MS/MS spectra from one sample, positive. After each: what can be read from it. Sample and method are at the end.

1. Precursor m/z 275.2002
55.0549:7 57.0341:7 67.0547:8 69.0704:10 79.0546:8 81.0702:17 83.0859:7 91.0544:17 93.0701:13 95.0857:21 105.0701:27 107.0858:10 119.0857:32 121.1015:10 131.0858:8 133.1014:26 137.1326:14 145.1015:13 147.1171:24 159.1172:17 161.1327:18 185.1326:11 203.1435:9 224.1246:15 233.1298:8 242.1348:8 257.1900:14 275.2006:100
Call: Ion formula C18H27O2+; adduct and structure open. Likely class: Fatty Acyls. tR 233 s.
Peak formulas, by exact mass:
55.0549 C4H7+
57.0341 C3H5O+
67.0547 C5H7+
69.0704 C5H9+
79.0546 C6H7+ (C12H20O2 lost)
81.0702 C6H9+ (C12H18O2 lost)
83.0859 C6H11+ (C12H16O2 lost)
91.0544 C7H7+ (C11H20O2 lost)
93.0701 C7H9+ (C11H18O2 lost)
95.0857 C7H11+ (C11H16O2 lost)
105.0701 C8H9+ (C10H18O2 lost)
107.0858 C8H11+ (C10H16O2 lost)
119.0857 C9H11+ (C9H16O2 lost)
121.1015 C9H13+ (C9H14O2 lost)
131.0858 C10H11+ (C8H16O2 lost)
133.1014 C10H13+ (C8H14O2 lost)
137.1326 C10H17+ (C8H10O2 lost)
145.1015 C11H13+ (C7H14O2 lost)
147.1171 C11H15+ (C7H12O2 lost)
159.1172 C12H15+ (C6H12O2 lost)
161.1327 C12H17+ (C6H10O2 lost)
185.1326 C14H17+ (C4H10O2 lost)
203.1435 C14H19O+ (C4H8O lost)
257.1900 C18H25O+ (H2O lost)
275.2006 precursor

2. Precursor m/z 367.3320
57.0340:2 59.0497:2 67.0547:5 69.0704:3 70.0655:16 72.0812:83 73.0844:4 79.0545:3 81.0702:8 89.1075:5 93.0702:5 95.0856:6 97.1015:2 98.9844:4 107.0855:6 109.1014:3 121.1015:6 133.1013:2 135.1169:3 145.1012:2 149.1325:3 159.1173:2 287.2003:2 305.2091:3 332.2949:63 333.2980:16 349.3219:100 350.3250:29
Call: Ion formula C22H43N2O2+; adduct and structure open. tR 250 s.
Peak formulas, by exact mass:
67.0547 C5H7+
70.0655 C4H8N+
72.0812 C4H10N+
81.0702 C6H9+
89.1075 C4H13N2+
93.0702 C7H9+
95.0856 C7H11+
107.0855 C8H11+
121.1015 C9H13+
332.2949 C22H38NO+ (H2O + NH3 lost)
349.3219 C22H41N2O+ (H2O lost)

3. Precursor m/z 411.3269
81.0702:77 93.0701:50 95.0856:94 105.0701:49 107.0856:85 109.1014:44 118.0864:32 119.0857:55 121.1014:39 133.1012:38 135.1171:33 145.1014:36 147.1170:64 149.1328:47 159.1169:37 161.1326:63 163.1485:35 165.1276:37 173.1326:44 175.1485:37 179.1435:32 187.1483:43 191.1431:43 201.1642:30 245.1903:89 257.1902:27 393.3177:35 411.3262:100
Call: Ion formula C28H43O2+; adduct and structure open. tR 244 s.
Peak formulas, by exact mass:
81.0702 C6H9+
93.0701 C7H9+
95.0856 C7H11+
105.0701 C8H9+
107.0856 C8H11+
109.1014 C8H13+
119.0857 C9H11+
121.1014 C9H13+
133.1012 C10H13+
135.1171 C10H15+
145.1014 C11H13+
147.1170 C11H15+
149.1328 C11H17+
159.1169 C12H15+
161.1326 C12H17+
163.1485 C12H19+
165.1276 C11H17O+
173.1326 C13H17+
175.1485 C13H19+
179.1435 C12H19O+
187.1483 C14H19+
191.1431 C13H19O+
201.1642 C15H21+
245.1903 C17H25O+ (C11H18O lost)
257.1902 C18H25O+ (C10H18O lost)
393.3177 C28H41O+ (H2O lost)
411.3262 precursor

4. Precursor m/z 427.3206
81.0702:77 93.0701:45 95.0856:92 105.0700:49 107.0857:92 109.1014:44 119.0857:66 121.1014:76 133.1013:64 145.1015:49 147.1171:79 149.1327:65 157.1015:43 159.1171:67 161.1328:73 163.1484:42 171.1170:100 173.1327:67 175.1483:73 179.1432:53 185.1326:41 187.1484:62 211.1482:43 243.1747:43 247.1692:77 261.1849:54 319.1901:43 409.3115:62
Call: Ion formula C28H43O3+; adduct and structure open. tR 249 s.
Peak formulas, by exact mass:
81.0702 C6H9+
93.0701 C7H9+
95.0856 C7H11+
105.0700 C8H9+
107.0857 C8H11+
109.1014 C8H13+
119.0857 C9H11+
121.1014 C9H13+
133.1013 C10H13+
145.1015 C11H13+
147.1171 C11H15+
149.1327 C11H17+
157.1015 C12H13+
159.1171 C12H15+
161.1328 C12H17+
163.1484 C12H19+
171.1170 C13H15+
173.1327 C13H17+
175.1483 C13H19+
179.1432 C12H19O+
185.1326 C14H17+
187.1484 C14H19+
211.1482 C16H19+
243.1747 C17H23O+ (C11H20O2 lost)
247.1692 C16H23O2+ (C12H20O lost)
261.1849 C17H25O2+ (C11H18O lost)
409.3115 C28H41O2+ (H2O lost)

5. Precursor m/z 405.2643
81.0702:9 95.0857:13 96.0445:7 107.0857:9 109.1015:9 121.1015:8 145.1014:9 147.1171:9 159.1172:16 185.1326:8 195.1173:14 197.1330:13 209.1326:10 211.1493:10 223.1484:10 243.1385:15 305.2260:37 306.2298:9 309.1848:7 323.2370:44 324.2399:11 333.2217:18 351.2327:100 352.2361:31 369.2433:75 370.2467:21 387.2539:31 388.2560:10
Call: C24H36O5, seen as [M+H]+. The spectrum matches 3a-7,12-diketo-cholanic-acid, C1CC(C(C)CCC(=O)O)C2(C)C(=O)CC3C(C(=O)CC4CC(O)CCC43C)C12 (MSI level 2). (Steroids and steroid derivatives). tR 227 s.
Peak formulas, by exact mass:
107.0857 C8H11+
145.1014 C11H13+
147.1171 C11H15+
159.1172 C12H15+
185.1326 C14H17+
195.1173 C15H15+
197.1330 C15H17+
209.1326 C16H17+ (C8H20O5 lost)
211.1493 C16H19+ (C8H18O5 lost)
243.1385 C16H19O2+ (C8H18O3 lost)
305.2260 C23H29+ (CH8O5 lost)
309.1848 C21H25O2+ (C3H12O3 lost)
323.2370 C23H31O+ (CH6O4 lost)
333.2217 C24H29O+ (H8O4 lost)
351.2327 C24H31O2+ (3 H2O lost)
369.2433 C24H33O3+ (2 H2O lost)
387.2539 C24H35O4+ (H2O lost)

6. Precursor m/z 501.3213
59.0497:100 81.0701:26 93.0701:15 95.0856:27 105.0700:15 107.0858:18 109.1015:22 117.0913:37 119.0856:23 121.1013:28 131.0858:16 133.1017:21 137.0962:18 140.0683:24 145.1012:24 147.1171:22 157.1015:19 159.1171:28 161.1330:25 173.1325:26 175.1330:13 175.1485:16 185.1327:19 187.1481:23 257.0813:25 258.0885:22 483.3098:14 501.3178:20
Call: Ion formula C30H45O6+; adduct and structure open. tR 235 s.
Peak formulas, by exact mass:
59.0497 C3H7O+
81.0701 C6H9+
93.0701 C7H9+
95.0856 C7H11+
105.0700 C8H9+
107.0858 C8H11+
109.1015 C8H13+
117.0913 C6H13O2+
119.0856 C9H11+
121.1013 C9H13+
131.0858 C10H11+
133.1017 C10H13+
137.0962 C9H13O+
145.1012 C11H13+
147.1171 C11H15+
157.1015 C12H13+
159.1171 C12H15+
161.1330 C12H17+
173.1325 C13H17+
175.1330 C9H19O3+
175.1485 C13H19+
185.1327 C14H17+
187.1481 C14H19+
257.0813 C15H13O4+
258.0885 C15H14O4+•
483.3098 C30H43O5+ (H2O lost)
501.3178 precursor

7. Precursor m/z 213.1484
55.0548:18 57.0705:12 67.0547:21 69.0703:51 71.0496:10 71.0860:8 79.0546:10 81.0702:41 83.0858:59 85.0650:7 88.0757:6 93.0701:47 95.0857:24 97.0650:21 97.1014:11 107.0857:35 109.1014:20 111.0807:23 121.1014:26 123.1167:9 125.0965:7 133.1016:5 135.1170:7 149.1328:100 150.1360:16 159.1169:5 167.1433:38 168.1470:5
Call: Ion formula C12H21O3+; adduct and structure open. tR 230 s.
Peak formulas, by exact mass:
55.0548 C4H7+ (C8H14O3 lost)
57.0705 C4H9+ (C8H12O3 lost)
67.0547 C5H7+ (C7H14O3 lost)
69.0703 C5H9+ (C7H12O3 lost)
71.0496 C4H7O+ (C8H14O2 lost)
71.0860 C5H11+ (C7H10O3 lost)
79.0546 C6H7+ (C6H14O3 lost)
81.0702 C6H9+ (C6H12O3 lost)
83.0858 C6H11+ (C6H10O3 lost)
85.0650 C5H9O+ (C7H12O2 lost)
93.0701 C7H9+ (C5H12O3 lost)
95.0857 C7H11+ (C5H10O3 lost)
97.0650 C6H9O+ (C6H12O2 lost)
97.1014 C7H13+ (C5H8O3 lost)
107.0857 C8H11+ (C4H10O3 lost)
109.1014 C8H13+ (C4H8O3 lost)
111.0807 C7H11O+ (C5H10O2 lost)
121.1014 C9H13+ (C3H8O3 lost)
123.1167 C9H15+ (C3H6O3 lost)
125.0965 C8H13O+ (C4H8O2 lost)
133.1016 C10H13+ (C2H8O3 lost)
135.1170 C10H15+ (C2H6O3 lost)
149.1328 C11H17+ (CH2O2 + H2O lost)
159.1169 C12H15+ (3 H2O lost)
167.1433 C11H19O+ (CH2O2 lost)

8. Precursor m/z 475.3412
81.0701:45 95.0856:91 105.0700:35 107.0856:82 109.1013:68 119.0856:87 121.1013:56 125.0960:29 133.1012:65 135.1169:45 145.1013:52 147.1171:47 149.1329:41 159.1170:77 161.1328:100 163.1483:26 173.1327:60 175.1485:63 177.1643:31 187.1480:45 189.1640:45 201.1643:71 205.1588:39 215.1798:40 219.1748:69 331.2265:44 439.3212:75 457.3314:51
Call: Ion formula C29H47O5+; adduct and structure open. tR 245 s.
Peak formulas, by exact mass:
81.0701 C6H9+
95.0856 C7H11+
105.0700 C8H9+
107.0856 C8H11+
109.1013 C8H13+
119.0856 C9H11+
121.1013 C9H13+
125.0960 C8H13O+
133.1012 C10H13+
135.1169 C10H15+
145.1013 C11H13+
147.1171 C11H15+
149.1329 C11H17+
159.1170 C12H15+
161.1328 C12H17+
163.1483 C12H19+
173.1327 C13H17+
175.1485 C13H19+
177.1643 C13H21+
187.1480 C14H19+
189.1640 C14H21+
201.1643 C15H21+
205.1588 C14H21O+
215.1798 C16H23+
219.1748 C15H23O+
331.2265 C21H31O3+ (C8H16O2 lost)
439.3212 C29H43O3+ (2 H2O lost)
457.3314 C29H45O4+ (H2O lost)

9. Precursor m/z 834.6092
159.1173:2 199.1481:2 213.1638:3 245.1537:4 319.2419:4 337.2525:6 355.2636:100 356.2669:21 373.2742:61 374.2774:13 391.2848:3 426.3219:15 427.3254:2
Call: Ion formula C48H84NO10+; adduct and structure open. tR 259 s.
Peak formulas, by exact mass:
245.1537 C16H21O2+
337.2525 C24H33O+
355.2636 C24H35O2+
373.2742 C24H37O3+
426.3219 C24H44NO5+

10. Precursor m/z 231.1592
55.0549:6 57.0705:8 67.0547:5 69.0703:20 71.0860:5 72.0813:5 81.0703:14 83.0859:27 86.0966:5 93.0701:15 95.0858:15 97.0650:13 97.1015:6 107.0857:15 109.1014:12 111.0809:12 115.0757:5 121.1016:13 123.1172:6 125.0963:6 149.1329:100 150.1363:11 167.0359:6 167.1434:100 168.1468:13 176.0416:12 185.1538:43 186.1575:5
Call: Likely formula C12H22O4 ([M+H]+, ion C12H23O4+). Likely class: Fatty Acyls. tR 230 s.
Peak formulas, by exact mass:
55.0549 C4H7+ (C8H16O4 lost)
57.0705 C4H9+ (C8H14O4 lost)
67.0547 C5H7+ (C7H16O4 lost)
69.0703 C5H9+ (C7H14O4 lost)
71.0860 C5H11+ (C7H12O4 lost)
81.0703 C6H9+ (C6H14O4 lost)
83.0859 C6H11+ (C6H12O4 lost)
93.0701 C7H9+ (C5H14O4 lost)
95.0858 C7H11+ (C5H12O4 lost)
97.0650 C6H9O+ (C6H14O3 lost)
97.1015 C7H13+ (C5H10O4 lost)
107.0857 C8H11+ (C4H12O4 lost)
109.1014 C8H13+ (C4H10O4 lost)
111.0809 C7H11O+ (C5H12O3 lost)
115.0757 C6H11O2+ (C6H12O2 lost)
121.1016 C9H13+ (C3H10O4 lost)
123.1172 C9H15+ (C3H8O4 lost)
125.0963 C8H13O+ (C4H10O3 lost)
149.1329 C11H17+ (CH6O4 lost)
167.1434 C11H19O+ (CH2O2 + H2O lost)
185.1538 C11H21O2+ (CH2O2 lost)
Chance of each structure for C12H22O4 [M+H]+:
40% Dodecanedioic acid, O=C(O)CCCCCCCCCCC(=O)O
60% other

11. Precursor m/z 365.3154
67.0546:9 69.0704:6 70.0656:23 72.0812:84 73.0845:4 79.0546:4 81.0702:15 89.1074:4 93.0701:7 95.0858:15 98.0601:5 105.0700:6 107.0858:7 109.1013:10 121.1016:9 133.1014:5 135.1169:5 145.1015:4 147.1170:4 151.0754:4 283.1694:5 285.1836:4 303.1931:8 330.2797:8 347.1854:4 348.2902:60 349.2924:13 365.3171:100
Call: Ion formula C22H41N2O2+; adduct and structure open. tR 239 s.
Peak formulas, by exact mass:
67.0546 C5H7+
69.0704 C5H9+
70.0656 C4H8N+
72.0812 C4H10N+
79.0546 C6H7+
81.0702 C6H9+
89.1074 C4H13N2+
93.0701 C7H9+
95.0858 C7H11+
98.0601 C5H8NO+
105.0700 C8H9+
107.0858 C8H11+
109.1013 C8H13+
121.1016 C9H13+
133.1014 C10H13+
135.1169 C10H15+
145.1015 C11H13+
147.1170 C11H15+
151.0754 C9H11O2+
330.2797 C22H36NO+ (H2O + NH3 lost)
348.2902 C22H38NO2+ (NH3 lost)
365.3171 precursor

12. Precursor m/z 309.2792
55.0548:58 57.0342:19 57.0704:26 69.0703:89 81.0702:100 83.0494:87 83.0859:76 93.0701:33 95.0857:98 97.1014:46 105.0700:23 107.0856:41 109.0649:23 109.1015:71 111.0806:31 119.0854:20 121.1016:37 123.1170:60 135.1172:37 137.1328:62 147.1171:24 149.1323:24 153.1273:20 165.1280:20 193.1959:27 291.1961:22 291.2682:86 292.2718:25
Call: Ion formula C20H37O2+; adduct and structure open. tR 228 s.
Peak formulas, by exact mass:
55.0548 C4H7+
57.0342 C3H5O+
57.0704 C4H9+
69.0703 C5H9+
81.0702 C6H9+
83.0494 C5H7O+
83.0859 C6H11+
93.0701 C7H9+
95.0857 C7H11+
97.1014 C7H13+
105.0700 C8H9+
107.0856 C8H11+
109.0649 C7H9O+
109.1015 C8H13+
111.0806 C7H11O+ (C13H26O lost)
119.0854 C9H11+ (C11H26O2 lost)
121.1016 C9H13+ (C11H24O2 lost)
123.1170 C9H15+ (C11H22O2 lost)
135.1172 C10H15+ (C10H22O2 lost)
137.1328 C10H17+ (C10H20O2 lost)
147.1171 C11H15+ (C9H22O2 lost)
149.1323 C11H17+ (C9H20O2 lost)
153.1273 C10H17O+ (C10H20O lost)
165.1280 C11H17O+ (C9H20O lost)
193.1959 C14H25+ (C6H12O2 lost)
291.2682 C20H35O+ (H2O lost)

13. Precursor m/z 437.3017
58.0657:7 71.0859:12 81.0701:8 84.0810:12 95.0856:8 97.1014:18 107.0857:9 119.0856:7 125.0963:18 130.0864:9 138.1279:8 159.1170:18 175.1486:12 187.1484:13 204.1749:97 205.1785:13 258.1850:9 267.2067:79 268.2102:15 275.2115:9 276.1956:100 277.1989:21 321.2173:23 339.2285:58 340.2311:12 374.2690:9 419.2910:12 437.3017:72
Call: Tentative composition C24H41N2O5+. tR 257 s.
Peak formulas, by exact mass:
58.0657 C3H8N+
71.0859 C5H11+
81.0701 C6H9+
84.0810 C5H10N+
95.0856 C7H11+
97.1014 C7H13+
107.0857 C8H11+
119.0856 C9H11+
125.0963 C8H13O+
130.0864 C6H12NO2+
138.1279 C9H16N+
159.1170 C12H15+
175.1486 C13H19+
187.1484 C14H19+
204.1749 C14H22N+
258.1850 C17H24NO+ (C7H17NO4 lost)
267.2067 C15H27N2O2+ (C9H14O3 lost)
275.2115 C17H27N2O+ (C7H14O4 lost)
276.1956 C17H26NO2+ (C7H15NO3 lost)
321.2173 C18H29N2O3+ (C6H12O2 lost)
339.2285 C18H31N2O4+ (C6H10O lost)
374.2690 C23H36NO3+ (CH5NO2 lost)
419.2910 C24H39N2O4+ (H2O lost)
437.3017 precursor

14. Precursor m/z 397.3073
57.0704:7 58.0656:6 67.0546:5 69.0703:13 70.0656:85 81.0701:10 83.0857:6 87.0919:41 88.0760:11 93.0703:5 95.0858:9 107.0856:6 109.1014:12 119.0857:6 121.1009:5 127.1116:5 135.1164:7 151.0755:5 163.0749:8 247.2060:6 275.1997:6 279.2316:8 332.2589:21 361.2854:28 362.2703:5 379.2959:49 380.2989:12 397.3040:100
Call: Tentative composition C22H41N2O4+. tR 246 s.
Peak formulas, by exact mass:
57.0704 C4H9+
58.0656 C3H8N+
67.0546 C5H7+
69.0703 C5H9+
70.0656 C4H8N+
81.0701 C6H9+
83.0857 C6H11+
87.0919 C4H11N2+
88.0760 C4H10NO+
93.0703 C7H9+
95.0858 C7H11+
107.0856 C8H11+
109.1014 C8H13+
119.0857 C9H11+
121.1009 C9H13+
127.1116 C8H15O+
135.1164 C10H15+
151.0755 C9H11O2+
163.0749 C10H11O2+
247.2060 C17H27O+ (C5H14N2O3 lost)
279.2316 C18H31O2+ (C4H10N2O2 lost)
332.2589 C21H34NO2+ (CH7NO2 lost)
361.2854 C22H37N2O2+ (2 H2O lost)
362.2703 C22H36NO3+ (H2O + NH3 lost)
379.2959 C22H39N2O3+ (H2O lost)
397.3040 precursor

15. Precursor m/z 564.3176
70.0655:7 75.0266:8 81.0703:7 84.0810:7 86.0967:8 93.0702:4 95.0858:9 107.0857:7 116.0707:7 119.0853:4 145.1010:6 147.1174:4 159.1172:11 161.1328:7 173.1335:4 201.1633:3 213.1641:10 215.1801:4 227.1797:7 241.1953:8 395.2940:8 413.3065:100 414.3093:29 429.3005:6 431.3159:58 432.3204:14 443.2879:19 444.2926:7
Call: Likely formula C27H46O9S ([M+NH4]+, ion C27H50NO9S+). Likely class: Steroids and steroid derivatives. tR 231 s.
Peak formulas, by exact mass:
75.0266 C3H7S+
81.0703 C6H9+
95.0858 C7H11+
107.0857 C8H11+
145.1010 C11H13+
159.1172 C12H15+
161.1328 C12H17+
213.1641 C16H21+
227.1797 C17H23+
241.1953 C18H25+
413.3065 C24H45O3S+ (C3H5NO6 lost)
443.2879 C23H41NO7+•

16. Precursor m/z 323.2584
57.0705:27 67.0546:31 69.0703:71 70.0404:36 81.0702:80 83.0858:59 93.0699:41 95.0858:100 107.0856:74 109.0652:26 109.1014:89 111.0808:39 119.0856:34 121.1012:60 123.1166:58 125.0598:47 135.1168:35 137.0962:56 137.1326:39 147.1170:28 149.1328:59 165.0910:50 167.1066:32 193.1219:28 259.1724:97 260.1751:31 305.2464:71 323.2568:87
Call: Ion formula C20H35O3+; adduct and structure open. tR 245 s.
Peak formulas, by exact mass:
57.0705 C4H9+
67.0546 C5H7+
69.0703 C5H9+
81.0702 C6H9+
83.0858 C6H11+
93.0699 C7H9+
95.0858 C7H11+
107.0856 C8H11+
109.0652 C7H9O+
109.1014 C8H13+
111.0808 C7H11O+
119.0856 C9H11+
121.1012 C9H13+
123.1166 C9H15+
125.0598 C7H9O2+ (C13H26O lost)
135.1168 C10H15+ (C10H20O3 lost)
137.0962 C9H13O+ (C11H22O2 lost)
137.1326 C10H17+ (C10H18O3 lost)
147.1170 C11H15+ (C9H20O3 lost)
149.1328 C11H17+ (C9H18O3 lost)
165.0910 C10H13O2+ (C10H22O lost)
167.1066 C10H15O2+ (C10H20O lost)
193.1219 C12H17O2+ (C8H18O lost)
305.2464 C20H33O2+ (H2O lost)
323.2568 precursor

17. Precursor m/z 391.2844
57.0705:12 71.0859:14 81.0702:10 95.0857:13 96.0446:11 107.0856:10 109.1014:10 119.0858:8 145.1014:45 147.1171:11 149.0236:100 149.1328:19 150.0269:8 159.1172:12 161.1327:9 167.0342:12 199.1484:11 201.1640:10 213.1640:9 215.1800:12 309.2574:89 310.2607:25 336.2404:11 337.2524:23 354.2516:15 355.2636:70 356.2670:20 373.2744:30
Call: Ion formula C24H39O4+; adduct and structure open. Likely class: Steroids and steroid derivatives. tR 239 s.
Peak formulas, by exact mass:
57.0705 C4H9+
71.0859 C5H11+
81.0702 C6H9+
95.0857 C7H11+
107.0856 C8H11+
109.1014 C8H13+
119.0858 C9H11+
145.1014 C11H13+
147.1171 C11H15+
149.0236 C8H5O3+
149.1328 C11H17+
159.1172 C12H15+
161.1327 C12H17+
167.0342 C8H7O4+
199.1484 C15H19+ (C9H20O4 lost)
201.1640 C15H21+ (C9H18O4 lost)
213.1640 C16H21+ (C8H18O4 lost)
215.1800 C16H23+ (C8H16O4 lost)
309.2574 C23H33+ (CH6O4 lost)
337.2524 C24H33O+ (3 H2O lost)
355.2636 C24H35O2+ (2 H2O lost)
373.2744 C24H37O3+ (H2O lost)

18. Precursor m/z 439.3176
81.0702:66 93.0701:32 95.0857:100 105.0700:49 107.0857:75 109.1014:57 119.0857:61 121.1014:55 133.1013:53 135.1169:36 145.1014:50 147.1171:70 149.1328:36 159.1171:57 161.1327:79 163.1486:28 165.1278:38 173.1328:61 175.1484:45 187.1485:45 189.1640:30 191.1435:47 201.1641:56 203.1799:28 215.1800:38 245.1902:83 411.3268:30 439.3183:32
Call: Ion formula C24H43N2O5+; adduct and structure open. This ion alone may not settle the call. tR 244 s.
Peak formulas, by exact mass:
81.0702 C6H9+
93.0701 C7H9+
95.0857 C7H11+
105.0700 C8H9+
107.0857 C8H11+
109.1014 C8H13+
119.0857 C9H11+
121.1014 C9H13+
133.1013 C10H13+
135.1169 C10H15+
145.1014 C11H13+
147.1171 C11H15+
149.1328 C11H17+
159.1171 C12H15+
161.1327 C12H17+
163.1486 C12H19+
165.1278 C11H17O+
173.1328 C13H17+
175.1484 C13H19+
187.1485 C14H19+
189.1640 C14H21+
191.1435 C13H19O+
201.1641 C15H21+
203.1799 C15H23+
215.1800 C16H23+
245.1902 C17H25O+ (C7H18N2O4 lost)
439.3183 precursor

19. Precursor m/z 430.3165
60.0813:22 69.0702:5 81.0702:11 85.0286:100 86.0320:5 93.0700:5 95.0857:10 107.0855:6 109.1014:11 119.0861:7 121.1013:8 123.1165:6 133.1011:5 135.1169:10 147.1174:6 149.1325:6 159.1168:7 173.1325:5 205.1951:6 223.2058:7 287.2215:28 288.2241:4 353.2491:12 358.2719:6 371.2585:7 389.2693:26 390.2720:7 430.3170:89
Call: Lipid: CAR 16:1;O2 (C23H43NO6, [M+H]+). The places of the oxygens and of any double bond are not determined. tR 257 s.
Peak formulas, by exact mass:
60.0813 C3H10N+
69.0702 C5H9+
81.0702 C6H9+
85.0286 C4H5O2+
93.0700 C7H9+
95.0857 C7H11+
107.0855 C8H11+
109.1014 C8H13+
119.0861 C9H11+
121.1013 C9H13+
123.1165 C9H15+
133.1011 C10H13+
135.1169 C10H15+
147.1174 C11H15+
149.1325 C11H17+
159.1168 C12H15+
173.1325 C13H17+
205.1951 C15H25+
223.2058 C15H27O+
287.2215 C16H31O4+ (C7H13NO2 lost)
430.3170 precursor

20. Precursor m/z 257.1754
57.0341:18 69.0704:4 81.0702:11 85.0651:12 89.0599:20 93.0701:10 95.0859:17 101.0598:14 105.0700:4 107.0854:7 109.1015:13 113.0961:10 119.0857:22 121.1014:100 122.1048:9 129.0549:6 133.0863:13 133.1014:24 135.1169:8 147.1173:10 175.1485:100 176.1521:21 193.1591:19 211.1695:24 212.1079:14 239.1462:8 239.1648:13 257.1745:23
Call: Likely formula C14H24O4 ([M+H]+, ion C14H25O4+). tR 226 s.
Peak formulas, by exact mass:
57.0341 C3H5O+
81.0702 C6H9+ (C8H16O4 lost)
85.0651 C5H9O+ (C9H16O3 lost)
93.0701 C7H9+ (C7H16O4 lost)
95.0859 C7H11+ (C7H14O4 lost)
101.0598 C5H9O2+ (C9H16O2 lost)
107.0854 C8H11+ (C6H14O4 lost)
109.1015 C8H13+ (C6H12O4 lost)
113.0961 C7H13O+ (C7H12O3 lost)
119.0857 C9H11+ (C5H14O4 lost)
121.1014 C9H13+ (C5H12O4 lost)
129.0549 C6H9O3+ (C8H16O lost)
133.1014 C10H13+ (C4H12O4 lost)
135.1169 C10H15+ (C4H10O4 lost)
147.1173 C11H15+ (C3H10O4 lost)
175.1485 C13H19+ (CH6O4 lost)
193.1591 C13H21O+ (CH2O2 + H2O lost)
211.1695 C13H23O2+ (CH2O2 lost)
239.1648 C14H23O3+ (H2O lost)
257.1745 precursor

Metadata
Sample origin: Mus musculus
Acquired on: QExactive
Strain: DBA/2J
Material: feces
Time: 1 week
Study: Mouse Paroxetine administration
